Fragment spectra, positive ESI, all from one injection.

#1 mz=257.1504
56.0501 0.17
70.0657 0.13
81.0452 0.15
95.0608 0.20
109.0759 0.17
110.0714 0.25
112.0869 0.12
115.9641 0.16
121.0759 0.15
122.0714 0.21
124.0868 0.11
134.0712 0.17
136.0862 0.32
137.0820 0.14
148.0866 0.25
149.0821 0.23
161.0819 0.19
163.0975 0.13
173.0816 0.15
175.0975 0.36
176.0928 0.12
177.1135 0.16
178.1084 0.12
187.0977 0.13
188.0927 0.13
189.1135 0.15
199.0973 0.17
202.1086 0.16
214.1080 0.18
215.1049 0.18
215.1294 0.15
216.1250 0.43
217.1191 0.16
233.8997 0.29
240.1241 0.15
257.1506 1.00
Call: Composition C13H17N6+; not identified further. This ion alone may not settle the call. RT = 10.6 min.
Annotated peaks: 257.1506 C13H17N6+ precursor | 240.1241 C13H14N5+ loss of NH3 | 217.1191 C10H13N6+ loss of C3H4 | 216.1250 C11H14N5+ loss of C2H3N | 215.1294 C12H15N4+ loss of CH2N2 | 215.1049 C10H11N6+ loss of C3H6 | 202.1086 C10H12N5+ loss of C3H5N | 199.0973 C11H11N4+ loss of C2H6N2 | 189.1135 C10H13N4+ loss of C3H4N2 | 188.0927 C9H10N5+ loss of C4H7N | 187.0977 C10H11N4+ loss of C3H6N2 | 178.1084 C8H12N5+ loss of C5H5N | 176.0928 C8H10N5+ loss of C5H7N | 175.0975 C9H11N4+ loss of C4H6N2 | 173.0816 C9H9N4+ loss of C4H8N2 | 163.0975 C8H11N4+ loss of C5H6N2 | 161.0819 C8H9N4+ loss of C5H8N2 | 149.0821 C7H9N4+ loss of C6H8N2 | 148.0866 C8H10N3+ loss of C5H7N3 | 137.0820 C6H9N4+ loss of C7H8N2 | 136.0862 C7H10N3+ loss of C6H7N3 | 134.0712 C7H8N3+ loss of C6H9N3 | 124.0868 C6H10N3+ loss of C7H7N3 | 122.0714 C6H8N3+ loss of C7H9N3 | 121.0759 C7H9N2+ loss of C6H8N4 | 112.0869 C5H10N3+ loss of C8H7N3 | 110.0714 C5H8N3+ loss of C8H9N3 | 109.0759 C6H9N2+ loss of C7H8N4 | 95.0608 C5H7N2+ loss of C8H10N4 | 81.0452 C4H5N2+ loss of C9H12N4 | 70.0657 C4H8N+ loss of C9H9N5 | 56.0501 C3H6N+

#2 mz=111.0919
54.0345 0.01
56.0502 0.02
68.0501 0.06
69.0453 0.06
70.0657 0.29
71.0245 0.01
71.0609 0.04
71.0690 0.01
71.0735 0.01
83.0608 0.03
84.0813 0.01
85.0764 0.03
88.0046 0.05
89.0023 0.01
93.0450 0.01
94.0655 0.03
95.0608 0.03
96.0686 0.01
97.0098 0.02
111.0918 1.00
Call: Composition C6H11N2+; not identified further. RT = 10.5 min.
Annotated peaks: 111.0918 C6H11N2+ precursor | 95.0608 C5H7N2+ loss of CH4 | 94.0655 C6H8N+ loss of NH3 | 85.0764 C4H9N2+ loss of C2H2 | 84.0813 C5H10N+ loss of HCN | 83.0608 C4H7N2+ loss of C2H4 | 71.0609 C3H7N2+ loss of C3H4 | 70.0657 C4H8N+ loss of C2H3N | 69.0453 C3H5N2+ loss of C3H6 | 68.0501 C4H6N+ loss of C2H5N | 56.0502 C3H6N+ loss of C3H5N

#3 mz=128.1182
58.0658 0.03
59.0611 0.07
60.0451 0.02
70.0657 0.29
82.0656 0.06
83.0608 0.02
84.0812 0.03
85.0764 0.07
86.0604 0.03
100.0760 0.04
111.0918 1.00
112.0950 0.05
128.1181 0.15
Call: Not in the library, but it fragments like 1-Methylhistamine (Cn1cnc(CCN)c1) offset by +2.0157 = +H2. Likely C6H13N3, observed as [M+H]+. The link is tentative. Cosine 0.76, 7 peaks. RT = 10.5 min.
Annotated peaks: 128.1181 C6H14N3+ precursor | 111.0918 C6H11N2+ loss of NH3 | 84.0812 C5H10N+ loss of CH4N2 | 83.0608 C4H7N2+ loss of C2H7N | 82.0656 C5H8N+ loss of CH6N2 | 70.0657 C4H8N+ loss of C2H6N2 | 58.0658 C3H8N+ loss of C3H6N2

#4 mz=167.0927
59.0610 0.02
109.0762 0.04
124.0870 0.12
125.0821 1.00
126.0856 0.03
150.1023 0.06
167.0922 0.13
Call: Ion C7H11N4O+, likely [M+H]+ of C7H10N4O; structure open. Likely class: Organonitrogen compounds. RT = 10.5 min.
Chance of each structure for C7H10N4O [M+H]+: CC(=O)Nc1nc(C)nc(C)n1 (in silico): 6% | CC(=O)Nc1nnc(C)c(C)n1 (in silico): 5% | N-[6-(methylamino)pyrimidin-4-yl]acetamide, CNc1cc(NC(C)=O)ncn1: 4% | something else: 85%
Annotated peaks: 167.0922 C7H11N4O+ precursor | 125.0821 C5H9N4+ loss of C2H2O | 124.0870 C6H10N3+ loss of HNCO | 109.0762 C6H9N2+ loss of CH2N2O

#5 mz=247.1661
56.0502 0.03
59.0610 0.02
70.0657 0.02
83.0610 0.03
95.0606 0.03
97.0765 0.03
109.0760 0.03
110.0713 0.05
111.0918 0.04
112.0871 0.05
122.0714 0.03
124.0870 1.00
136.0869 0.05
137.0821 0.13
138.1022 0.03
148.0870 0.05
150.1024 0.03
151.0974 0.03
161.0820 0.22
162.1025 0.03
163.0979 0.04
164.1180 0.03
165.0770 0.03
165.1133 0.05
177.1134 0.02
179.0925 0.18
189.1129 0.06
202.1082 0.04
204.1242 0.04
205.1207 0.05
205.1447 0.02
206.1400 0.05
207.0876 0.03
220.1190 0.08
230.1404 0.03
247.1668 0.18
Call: Composition C12H19N6+; not identified further. RT = 10.5 min.
Annotated peaks: 247.1668 C12H19N6+ precursor | 206.1400 C10H16N5+ loss of C2H3N | 205.1207 C9H13N6+ loss of C3H6 | 204.1242 C10H14N5+ loss of C2H5N | 189.1129 C10H13N4+ loss of C2H6N2 | 165.1133 C8H13N4+ loss of C4H6N2 | 163.0979 C8H11N4+ loss of C4H8N2 | 161.0820 C8H9N4+ loss of C4H10N2 | 148.0870 C8H10N3+ loss of C4H9N3 | 137.0821 C6H9N4+ loss of C6H10N2 | 136.0869 C7H10N3+ loss of C5H9N3 | 124.0870 C6H10N3+ loss of C6H9N3 | 112.0871 C5H10N3+ loss of C7H9N3 | 110.0713 C5H8N3+ loss of C7H11N3

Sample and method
MS platform: Q Exactive
Study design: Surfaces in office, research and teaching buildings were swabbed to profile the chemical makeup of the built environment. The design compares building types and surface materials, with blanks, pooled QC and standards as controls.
Method: C18 positive ESI Q Exactive Plus
Run type: standard
Data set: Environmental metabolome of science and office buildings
Keywords: built environment
